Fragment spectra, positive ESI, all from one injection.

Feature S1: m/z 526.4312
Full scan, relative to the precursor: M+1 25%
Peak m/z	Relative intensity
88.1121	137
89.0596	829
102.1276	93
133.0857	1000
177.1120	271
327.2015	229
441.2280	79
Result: Ion C27H60NO8+, likely [M+NH4]+ of C27H56O8; structure open. RT 1183 s. Collision energy 30.
Possible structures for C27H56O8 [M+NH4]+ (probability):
- CCCCCCCCCCCCCOCCOCCOCCOCCOCCOCCOCCO: 0.19
- CCCCCCCCCCCC(C)OCCOCCOCCOCCOCCOCCOCCO (in silico): 0.10
- not listed: 0.71
Peak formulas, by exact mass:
- 327.2015: C14H31O8+

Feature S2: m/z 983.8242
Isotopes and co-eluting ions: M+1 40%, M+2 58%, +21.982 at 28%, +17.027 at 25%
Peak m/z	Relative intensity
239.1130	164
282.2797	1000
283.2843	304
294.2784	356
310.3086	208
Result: Not annotated. RT 1177 s. Collision energy 30.

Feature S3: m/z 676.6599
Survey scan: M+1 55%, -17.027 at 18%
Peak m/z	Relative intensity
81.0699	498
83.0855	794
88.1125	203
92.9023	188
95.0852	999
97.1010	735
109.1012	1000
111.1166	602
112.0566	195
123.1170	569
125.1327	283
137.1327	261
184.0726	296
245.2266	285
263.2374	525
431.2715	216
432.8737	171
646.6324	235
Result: Ion formula C44H86NO3+; adduct and structure open. RT 1182 s. Collision energy 30.
Peak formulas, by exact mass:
- 81.0699: C6H9+
- 83.0855: C6H11+
- 95.0852: C7H11+
- 97.1010: C7H13+
- 109.1012: C8H13+
- 111.1166: C8H15+
- 123.1170: C9H15+
- 125.1327: C9H17+
- 137.1327: C10H17+
- 245.2266: C18H29+
- 263.2374: C18H31O+

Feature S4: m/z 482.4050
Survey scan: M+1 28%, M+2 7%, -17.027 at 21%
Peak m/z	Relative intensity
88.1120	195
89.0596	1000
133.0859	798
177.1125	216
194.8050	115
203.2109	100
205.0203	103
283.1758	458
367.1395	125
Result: Ion C25H56NO7+, likely [M+NH4]+ of C25H52O7; structure open. Class: Organooxygen compounds. RT 1180 s. Collision energy 30.
Possible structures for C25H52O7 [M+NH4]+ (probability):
- CCCCCCCCCCCCCOCCOCCOCCOCCOCCOCCO: 0.28
- CCCCCCCCCCCC(C)OCCOCCOCCOCCOCCOCCO (in silico): 0.06
- not listed: 0.66

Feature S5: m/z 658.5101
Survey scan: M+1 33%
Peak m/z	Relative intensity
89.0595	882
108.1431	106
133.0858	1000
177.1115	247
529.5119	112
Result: Ion C33H72NO11+, likely [M+NH4]+ of C33H68O11; structure open. RT 1175 s. Collision energy 30.
Possible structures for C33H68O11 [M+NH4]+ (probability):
- C13-Alcohol-10-ethoxylate, CCCCCCCCCCCCCOCCOCCOCCOCCOCCOCCOCCOCCOCCOCCO: 0.30
- CC(C)CCCCCCCCCCOCCOCCOCCOCCOCCOCCOCCOCCOCCOCCO: 0.04
- not listed: 0.66
Peak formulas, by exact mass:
- 89.0595: C4H9O2+
- 133.0858: C6H13O3+
- 177.1115: C8H17O4+

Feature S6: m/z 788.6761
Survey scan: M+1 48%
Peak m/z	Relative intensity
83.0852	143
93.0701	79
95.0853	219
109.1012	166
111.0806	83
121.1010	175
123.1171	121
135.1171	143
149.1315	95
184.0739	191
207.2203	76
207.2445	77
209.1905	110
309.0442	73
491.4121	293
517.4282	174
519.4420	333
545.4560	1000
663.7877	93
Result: Ion C49H90NO6+, likely [M+NH4]+ of C49H86O6; structure open. Class: Glycerolipids. RT 1179 s. Collision energy 30.
Peak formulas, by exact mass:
- 83.0852: C6H11+
- 93.0701: C7H9+
- 95.0853: C7H11+
- 109.1012: C8H13+
- 111.0806: C7H11O+
- 121.1010: C9H13+
- 123.1171: C9H15+
- 135.1171: C10H15+
- 149.1315: C11H17+
- 209.1905: C14H25O+
- 545.4560: C35H61O4+

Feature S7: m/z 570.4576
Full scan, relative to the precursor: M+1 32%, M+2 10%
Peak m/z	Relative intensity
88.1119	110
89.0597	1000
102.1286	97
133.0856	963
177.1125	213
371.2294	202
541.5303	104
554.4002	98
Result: Ion C29H64NO9+, likely [M+NH4]+ of C29H60O9; structure open. RT 1179 s. Collision energy 30.
Possible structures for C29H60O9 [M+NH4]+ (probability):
- CCCCCCCCCCCC(C)OCCOCCOCCOCCOCCOCCOCCOCCO: 0.26
- CCCCCCCCCCCCCOCCOCCOCCOCCOCCOCCOCCOCCO: 0.14
- CCCCCCCCCCC(CC)OCCOCCOCCOCCOCCOCCOCCOCCO (in silico): 0.04
- CCCCCCC(CCCCCC)OCCOCCOCCOCCOCCOCCOCCOCCO (in silico): 0.03
- not listed: 0.53
Peak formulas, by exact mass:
- 89.0597: C4H9O2+
- 133.0856: C6H13O3+
- 177.1125: C8H17O4+

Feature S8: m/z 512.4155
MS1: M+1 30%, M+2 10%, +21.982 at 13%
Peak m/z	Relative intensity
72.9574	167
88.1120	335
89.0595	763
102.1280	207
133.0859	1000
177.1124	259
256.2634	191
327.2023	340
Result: Ion formula C26H58NO8+; adduct and structure open. RT 1183 s. Collision energy 30.
Peak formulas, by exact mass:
- 89.0595: C4H9O2+
- 133.0859: C6H13O3+
- 177.1124: C8H17O4+
- 256.2634: C16H34NO+

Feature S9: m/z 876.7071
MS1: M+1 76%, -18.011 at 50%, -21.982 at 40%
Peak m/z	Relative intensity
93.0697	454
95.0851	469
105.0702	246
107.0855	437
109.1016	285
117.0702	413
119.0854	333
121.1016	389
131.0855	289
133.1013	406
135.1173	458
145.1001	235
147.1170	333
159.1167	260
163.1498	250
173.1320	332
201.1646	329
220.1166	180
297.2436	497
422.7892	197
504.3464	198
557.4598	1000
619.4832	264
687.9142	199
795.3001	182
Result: Ion formula C56H94NO6+; adduct and structure open. RT 1180 s. Collision energy 30.
Peak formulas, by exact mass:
- 93.0697: C7H9+
- 95.0851: C7H11+
- 105.0702: C8H9+
- 107.0855: C8H11+
- 109.1016: C8H13+
- 117.0702: C9H9+
- 119.0854: C9H11+
- 121.1016: C9H13+
- 131.0855: C10H11+
- 133.1013: C10H13+
- 135.1173: C10H15+
- 145.1001: C11H13+
- 147.1170: C11H15+
- 159.1167: C12H15+
- 173.1320: C13H17+
- 220.1166: C9H18NO5+
- 504.3464: C33H46NO3+
- 557.4598: C39H59NO+•

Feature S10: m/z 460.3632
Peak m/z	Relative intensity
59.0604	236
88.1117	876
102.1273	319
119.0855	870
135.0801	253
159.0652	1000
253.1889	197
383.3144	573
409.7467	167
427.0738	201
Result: Ion formula C25H50NO6+; adduct and structure open. RT 1177 s. Collision energy 30.
Peak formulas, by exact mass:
- 119.0855: C9H11+
- 135.0801: C9H11O+
- 159.0652: C7H11O4+
- 383.3144: C23H43O4+ (loss of C2H7NO2)

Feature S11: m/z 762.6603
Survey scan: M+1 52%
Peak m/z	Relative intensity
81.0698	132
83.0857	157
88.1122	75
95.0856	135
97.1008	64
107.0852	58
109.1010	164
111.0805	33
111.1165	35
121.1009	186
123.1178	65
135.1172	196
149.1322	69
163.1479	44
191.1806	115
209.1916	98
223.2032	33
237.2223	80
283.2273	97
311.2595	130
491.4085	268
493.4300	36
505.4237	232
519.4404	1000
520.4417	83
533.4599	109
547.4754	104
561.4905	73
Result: Level 3: TG 44:3 | C47H84O6 | [M+NH4]+. RT 1176 s. Collision energy 30.
Peak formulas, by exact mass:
- 81.0698: C6H9+
- 83.0857: C6H11+
- 88.1122: C5H14N+
- 95.0856: C7H11+
- 97.1008: C7H13+
- 107.0852: C8H11+
- 109.1010: C8H13+
- 121.1009: C9H13+
- 135.1172: C10H15+
- 149.1322: C11H17+
- 163.1479: C12H19+
- 283.2273: C17H31O3+
- 311.2595: C22H33N+•
- 491.4085: C31H55O4+
- 505.4237: C32H57O4+
- 519.4404: C33H59O4+

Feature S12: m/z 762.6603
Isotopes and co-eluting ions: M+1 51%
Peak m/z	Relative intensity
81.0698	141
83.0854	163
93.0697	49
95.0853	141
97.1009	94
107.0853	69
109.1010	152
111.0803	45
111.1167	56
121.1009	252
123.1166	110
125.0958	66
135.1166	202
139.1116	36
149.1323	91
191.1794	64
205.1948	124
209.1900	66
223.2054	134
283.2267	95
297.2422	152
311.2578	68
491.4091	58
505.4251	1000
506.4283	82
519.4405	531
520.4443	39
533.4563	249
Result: Lipid: TG 44:3 (C47H84O6, [M+NH4]+). Sum composition; the individual chains are not resolved. RT 1182 s. Collision energy 30.
Peak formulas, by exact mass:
- 81.0698: C6H9+
- 83.0854: C6H11+
- 93.0697: C7H9+
- 95.0853: C7H11+
- 97.1009: C7H13+
- 107.0853: C8H11+
- 109.1010: C8H13+
- 111.0803: C7H11O+
- 111.1167: C8H15+
- 121.1009: C9H13+
- 123.1166: C9H15+
- 125.0958: C8H13O+
- 135.1166: C10H15+
- 149.1323: C11H17+
- 191.1794: C14H23+
- 205.1948: C15H25+
- 209.1900: C14H25O+
- 223.2054: C15H27O+
- 283.2267: C17H31O3+
- 297.2422: C18H33O3+
- 311.2578: C19H35O3+
- 491.4091: C31H55O4+
- 505.4251: C32H57O4+
- 519.4405: C33H59O4+
- 533.4563: C34H61O4+

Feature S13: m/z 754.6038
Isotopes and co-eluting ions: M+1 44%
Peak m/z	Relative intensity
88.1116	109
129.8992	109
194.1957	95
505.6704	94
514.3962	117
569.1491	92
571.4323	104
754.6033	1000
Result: No confident match or formula. RT 1175 s. Collision energy 30.

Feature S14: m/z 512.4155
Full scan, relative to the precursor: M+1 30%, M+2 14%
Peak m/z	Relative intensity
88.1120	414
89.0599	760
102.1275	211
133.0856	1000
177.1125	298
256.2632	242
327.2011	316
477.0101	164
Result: Ion formula C26H58NO8+; adduct and structure open. RT 1176 s. Collision energy 30.
Peak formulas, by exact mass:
- 89.0599: C4H9O2+
- 133.0856: C6H13O3+
- 177.1125: C8H17O4+
- 256.2632: C16H34NO+
- 327.2011: C14H31O8+

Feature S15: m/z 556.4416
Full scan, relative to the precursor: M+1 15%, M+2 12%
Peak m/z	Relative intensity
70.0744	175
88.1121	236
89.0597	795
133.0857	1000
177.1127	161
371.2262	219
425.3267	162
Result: Ion formula C28H62NO9+; adduct and structure open. RT 1181 s. Collision energy 30.
Peak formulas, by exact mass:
- 89.0597: C4H9O2+
- 133.0857: C6H13O3+
- 177.1127: C8H17O4+
- 371.2262: C16H35O9+

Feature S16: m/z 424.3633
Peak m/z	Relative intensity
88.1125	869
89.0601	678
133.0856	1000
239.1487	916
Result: Ion formula C22H50NO6+; adduct and structure open. Class: Organooxygen compounds. RT 1175 s. Collision energy 30.
Peak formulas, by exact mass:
- 239.1487: C10H23O6+

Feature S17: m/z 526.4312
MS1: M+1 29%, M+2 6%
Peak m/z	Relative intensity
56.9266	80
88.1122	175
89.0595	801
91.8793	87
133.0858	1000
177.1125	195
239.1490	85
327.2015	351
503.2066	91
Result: Ion C27H60NO8+, likely [M+NH4]+ of C27H56O8; structure open. RT 1177 s. Collision energy 30.
Possible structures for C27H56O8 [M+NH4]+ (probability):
- CCCCCCCCCCCCCOCCOCCOCCOCCOCCOCCOCCO: 0.19
- CCCCCCCCCCCC(C)OCCOCCOCCOCCOCCOCCOCCO (in silico): 0.10
- not listed: 0.71
Peak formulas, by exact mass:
- 239.1490: C10H23O6+
- 327.2015: C14H31O8+

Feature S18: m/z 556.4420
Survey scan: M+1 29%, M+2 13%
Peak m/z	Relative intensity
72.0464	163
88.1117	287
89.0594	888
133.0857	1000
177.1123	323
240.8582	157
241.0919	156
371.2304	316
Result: Ion formula C28H62NO9+; adduct and structure open. RT 1175 s. Collision energy 30.
Peak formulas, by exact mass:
- 89.0594: C4H9O2+
- 133.0857: C6H13O3+
- 177.1123: C8H17O4+
- 241.0919: C8H17O8+

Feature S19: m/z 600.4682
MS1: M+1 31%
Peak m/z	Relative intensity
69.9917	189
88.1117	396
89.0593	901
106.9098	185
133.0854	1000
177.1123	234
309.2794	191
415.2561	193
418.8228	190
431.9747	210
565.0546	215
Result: Ion formula C30H66NO10+; adduct and structure open. RT 1176 s. Collision energy 30.
Peak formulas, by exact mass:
- 89.0593: C4H9O2+
- 133.0854: C6H13O3+
- 177.1123: C8H17O4+

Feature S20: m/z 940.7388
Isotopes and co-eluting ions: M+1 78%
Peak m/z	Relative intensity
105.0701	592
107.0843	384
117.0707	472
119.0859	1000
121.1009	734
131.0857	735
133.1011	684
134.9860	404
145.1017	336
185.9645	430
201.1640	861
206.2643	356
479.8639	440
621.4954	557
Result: Ion formula C61H98NO6+; adduct and structure open. RT 1176 s. Collision energy 30.
Peak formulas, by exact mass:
- 105.0701: C8H9+
- 119.0859: C9H11+
- 121.1009: C9H13+
- 131.0857: C10H11+
- 133.1011: C10H13+
- 145.1017: C11H13+
- 201.1640: C15H21+
- 621.4954: C37H67NO6+•

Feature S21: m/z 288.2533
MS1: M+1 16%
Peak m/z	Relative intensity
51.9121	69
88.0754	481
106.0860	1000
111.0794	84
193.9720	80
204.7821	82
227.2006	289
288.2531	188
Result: [M+H]+ of C16H33NO3: Lauryl diethanolamide, CCCCCCCCCCCC(=O)N(CCO)CCO, or an isomer much like it. Class: Fatty Acyls. RT 1180 s. Collision energy 30.
Possible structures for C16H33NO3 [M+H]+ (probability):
- Lauryl diethanolamide, CCCCCCCCCCCC(=O)N(CCO)CCO: 0.16
- not listed: 0.84
Peak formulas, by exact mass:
- 88.0754: C4H10NO+
- 106.0860: C4H12NO2+
- 111.0794: C7H11O+
- 227.2006: C14H27O2+ (loss of C2H7NO)
- 288.2531: precursor

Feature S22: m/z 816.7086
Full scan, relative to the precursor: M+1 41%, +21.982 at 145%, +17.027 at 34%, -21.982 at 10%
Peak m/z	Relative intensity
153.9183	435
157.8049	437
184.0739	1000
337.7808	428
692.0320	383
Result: No confident match or formula. RT 1177 s. Collision energy 30.

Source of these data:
Species: Caenorhabditis elegans
Mass spectrometer: Thermo Orbitrap ID-X Tribrid
Study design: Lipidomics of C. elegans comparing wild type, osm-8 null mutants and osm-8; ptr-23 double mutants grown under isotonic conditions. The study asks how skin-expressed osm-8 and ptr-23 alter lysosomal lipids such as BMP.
Sample: genotype: osm-8(dr170) mutant; medium: NGM plates with OP50, 51 mM NaCl; time: day 1 adult; method: positive mode lipidomics, C18; material: whole worms (day 1 adults)
Project: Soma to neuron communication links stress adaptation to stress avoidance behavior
